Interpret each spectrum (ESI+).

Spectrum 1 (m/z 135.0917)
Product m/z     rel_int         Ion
   135.0917        9999 C8H11N2+ precursor
   119.0603         175 C7H7N2+ (CH4 lost)
   118.0651         207 C8H8N+ (NH3 lost)
   110.0602         106
   109.0761        1655 C6H9N2+ (C2H2 lost)
   108.0808         302 C7H10N+ (HCN lost)
   108.0557         307
   107.0604         343 C6H7N2+ (C2H4 lost)
    96.0683         275
    95.0734         144
    95.0604         424 C5H7N2+ (C3H4 lost)
    94.0652         778 C6H8N+ (C2H3N lost)
    94.0403         135
    93.0448         168 C5H5N2+ (C3H6 lost)
    80.0497         129 C5H6N+ (C3H5N lost)
    68.0499         121 C4H6N+ (C4H5N lost)
    67.0546         207 C5H7+ (C3H4N2 lost)
    54.0344         145 C3H4N+ (C5H7N lost)
Call: Composition C8H11N2+; not identified further. It comes off at 11.8 min.

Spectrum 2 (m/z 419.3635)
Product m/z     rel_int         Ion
   401.3516        2893 C26H45N2O+ (H2O lost)
   385.3294        1642
   384.3258        7304 C26H42NO+ (H2O + NH3 lost)
   355.3010         471 C25H39O+ (CH8N2O lost)
   250.9747         383
   201.1430         374
   145.1016        1556   C11H13+
   143.0860         380
   131.0857        3747   C10H11+
   117.0700        3557     C9H9+
   105.0700        9999     C8H9+
    95.0859         590    C7H11+
    81.0702         391
Call: C26H47N2O2+; most likely C26H46N2O2 as [M+H]+. No structure assigned. It comes off at 5.6 min.

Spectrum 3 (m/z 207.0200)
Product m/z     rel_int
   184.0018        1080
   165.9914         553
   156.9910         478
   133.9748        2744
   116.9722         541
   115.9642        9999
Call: Unassigned. It comes off at 10.7 min.

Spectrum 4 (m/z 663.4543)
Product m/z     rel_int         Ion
   607.3918        1653 C38H56O4P+ (C4H8 lost)
   552.3323         589
   551.3287        4191 C34H48O4P+
   496.2696        1272
   495.2663        9999 C30H40O4P+
   440.2076         602
   439.2036        6777 C26H32O4P+
   384.1456         445
   383.1410        4658 C22H24O4P+
   327.0781        3164 C18H16O4P+
   147.1169         365
    57.0704        2636     C4H9+
Call: Composition C42H64O4P+; not identified further. Likely class: Organic phosphoric acids and derivatives. It comes off at 10.6 min.

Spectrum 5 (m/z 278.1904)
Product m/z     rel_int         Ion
   278.1903        9999 C20H24N+ precursor
   234.1354         453
   233.1327        4895 C18H17+ (C2H7N lost)
   219.0583         150
   218.1090         766  C17H14+•
   205.1013         857 C16H13+ from *C=C1c2ccccc2CCc2ccccc21
   193.1006         319 C15H13+ (C5H11N lost)
   191.0856        1913 C15H11+ (C5H13N lost)
   179.0856         431 C14H11+ (C6H13N lost)
   178.0779         394
   155.0858        1232   C12H11+
   129.0699         160    C10H9+
   117.0700        2800     C9H9+
   105.0700        3872     C8H9+
    91.0543        4841 C7H7+ benzyl/tropylium
    84.0810        1315   C5H10N+
    80.9481         519
    58.0656         419 C3H8N+ dimethyliminium
Call: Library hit: Amitriptyline; C20H23N; [M+H]+; CN(C)CCC=C1c2ccccc2CCc2ccccc21. (Dibenzocycloheptenes). It comes off at 4.9 min.

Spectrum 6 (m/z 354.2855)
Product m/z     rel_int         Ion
   218.8674         380
   103.0755        9999  C5H11O2+
    91.0575         358
    87.0441        1210   C4H7O2+
    59.0496        1979    C3H7O+
Call: C17H40NO6+; most likely C17H36O6 as [M+NH4]+. No structure assigned. Likely class: Organooxygen compounds. It comes off at 5.7 min.
Chance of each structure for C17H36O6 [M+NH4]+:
- CCCCOCCOCCOCOCCOCCOCCCC 0.42
- none of these 0.58

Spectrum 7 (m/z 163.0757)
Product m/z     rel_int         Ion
   163.0758        1970 C10H11O2+ precursor
   139.9821         345
   131.9744         879
   122.0711         381
   118.0351         661
   113.9637        1534
   106.0366         386
   105.0336        9999 C7H5O+ (C3H6O lost)
   100.0244        2201
    72.9373         374
Call: Composition C10H11O2+; not identified further. It comes off at 6.5 min.

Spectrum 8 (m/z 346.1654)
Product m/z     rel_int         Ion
   305.1381        3171 C17H21O5+ (C2H3N lost)
   194.0163         481
   193.0133        9999   C9H5O5+
   165.0187         323
   113.1328         318
    71.0859        1058    C5H11+
    57.0704         494     C4H9+
Call: Precursor ion composition C19H24NO5+; no structure assigned. It comes off at 10.2 min.

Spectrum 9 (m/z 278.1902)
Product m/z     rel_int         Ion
   278.1902        9999 C20H24N+ precursor
   233.1328        5141 C18H17+ (C2H7N lost)
   218.1073         388
   205.1018         459 C16H13+ (C4H11N lost)
   191.0852        1284 C15H11+ (C5H13N lost)
   155.0858         564   C12H11+
   117.0698        2710     C9H9+
   112.9461         244
   105.0697        2942     C8H9+
    91.0543        4047     C7H7+
    90.0229         258
    84.0809        1218   C5H10N+
    82.9755         269
    80.9481        1232
Call: Composition C20H24N+; not identified further. Likely class: Dibenzocycloheptenes. It comes off at 5.4 min.

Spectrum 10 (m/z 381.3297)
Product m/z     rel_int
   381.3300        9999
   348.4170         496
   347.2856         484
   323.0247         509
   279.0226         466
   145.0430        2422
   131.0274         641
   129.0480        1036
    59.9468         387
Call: Unknown. It comes off at 7.9 min.

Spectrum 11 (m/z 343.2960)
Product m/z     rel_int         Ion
   316.1183        1250
   298.1060        2461
   241.2365         510
   240.2562         415
   240.2325        9999 C15H30NO+
Call: Composition C19H39N2O3+; not identified further. Likely class: Carboxylic acids and derivatives. It comes off at 4.9 min.

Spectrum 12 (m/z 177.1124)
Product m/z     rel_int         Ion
   177.1150        1383
   150.0666        1053
   149.0819         622 C6H13O4+ (C2H4 lost)
   149.0710         747
   136.0872         651
   136.0509        2394
   135.0660         589 C5H11O4+ (C3H6 lost)
   135.0562         778
   134.0713        2061
   133.0760         592
   108.0554         610
    93.0443         601
    89.0597        9999 C4H9O2+ (C4H8O2 lost)
    56.0554         573
Call: Composition C8H17O4+; not identified further. It comes off at 11.7 min.

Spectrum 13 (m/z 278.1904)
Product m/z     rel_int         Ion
   278.1902        9999 C20H24N+ precursor
   233.1330        6542 C18H17+ (C2H7N lost)
   229.1812         569
   218.1091         789  C17H14+•
   205.1018         635 C16H13+ (C4H11N lost)
   191.0862        2064 C15H11+ (C5H13N lost)
   155.0847         831   C12H11+
   151.1179         497
   117.0701        2978     C9H9+
   105.0701        2832     C8H9+
    91.0541        3693     C7H7+
    84.9601         652
    84.0809        1838   C5H10N+
    80.9480        3200
    51.9378         364
Call: Composition C20H24N+; not identified further. Likely class: Dibenzocycloheptenes. It comes off at 6.2 min.

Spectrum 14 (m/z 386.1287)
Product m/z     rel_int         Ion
   386.1285        9999 C18H20N5O3S+ precursor
   311.0810         345
   293.0698         388 C12H13N4O3S+ (C6H7N lost)
   231.1243        2951 C12H15N4O+
   230.1163        2656 C12H14N4O+•
   229.1086        6860 C12H13N4O+
   215.0935         382 C11H11N4O+
   157.0481         306
   156.0114        1254 C6H6NO2S+
   108.0446         858   C6H6NO+
   106.0653         787    C7H8N+
Call: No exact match. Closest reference: Sulfapyrazole, Cc1cc(NS(=O)(=O)c2ccc(N)cc2)n(-c2ccccc2)n1 ([M+H]+ 329.1067), shifted by +57.0215 (+C2H3NO). Likely C18H19N5O3S, observed as [M+H]+. Treat the relationship as a lead only. It comes off at 5.2 min.

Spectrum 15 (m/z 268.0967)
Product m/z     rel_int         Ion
   268.0967        9999 C16H14NO3+ precursor
   240.1021         125 C15H14NO2+ (CO lost)
   213.1100          65
   212.1071        1263 C14H14NO+ (C2O2 lost)
   184.1121         525 C13H14N+ (C3O3 lost)
Call: Composition C16H14NO3+; not identified further. Likely class: Coumarins and derivatives. It comes off at 5.4 min.
Chance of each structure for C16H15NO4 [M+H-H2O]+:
- Coumarin 343, O=C(O)c1cc2cc3c4c(c2oc1=O)CCCN4CCC3 0.30
- none of these 0.70

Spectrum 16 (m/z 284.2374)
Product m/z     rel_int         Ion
   284.2373        9999 C20H30N+ precursor
   266.1174         864
   197.1326         804 C15H17+ (C5H13N lost)
   183.1148         204
   171.1171         854   C13H15+
   157.1012        1200   C12H13+
   143.0858        2627   C11H11+
   141.0695         272    C11H9+
   129.0699         489    C10H9+
   123.1169         323    C9H15+
   117.0698        3098     C9H9+
   109.1012        1011    C8H13+
    95.0857         465    C7H11+
    81.0697         258     C6H9+
    77.9308         184
    72.0847         260
    69.9731         197
    67.0545         359     C5H7+
Call: Composition C20H30N+; not identified further. It comes off at 5.1 min.

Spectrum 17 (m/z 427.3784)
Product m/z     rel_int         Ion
   264.1448         709
   203.1274        9999 C10H19O4+
   185.1180        1157 C10H17O3+
   169.8927         651
   139.1115        3772   C9H15O+
   121.1014        1597    C9H13+
    95.0858         672    C7H11+
    72.9638         535
    71.0859        2634    C5H11+
    58.8959         545
    57.0704        1462     C4H9+
Call: C26H51O4+; most likely C26H50O4 as [M+H]+. No structure assigned. Likely class: Fatty Acyls. It comes off at 9.7 min.
Chance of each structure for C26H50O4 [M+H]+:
- bis (2ethylhexyl) sebacate, CCCCC(CC)COC(=O)CCCCCCCCC(=O)OCC(CC)CCCC 0.30
- Dioctyl sebacate, CCCCCCCCOC(=O)CCCCCCCCC(=O)OCCCCCCCC 0.15
- bis(6-methylheptyl) decanedioate, CC(C)CCCCCOC(=O)CCCCCCCCC(=O)OCCCCCC(C)C 0.05
- bis(2,2,4-trimethylpentyl) decanedioate, CC(C)CC(C)(C)COC(=O)CCCCCCCCC(=O)OCC(C)(C)CC(C)C 0.03
- none of these 0.47

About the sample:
Instrument: Q Exactive
Material: six sulfonamide standard mix
Run type: standard
Method: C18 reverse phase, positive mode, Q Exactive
Study: ONR Primary - Stool
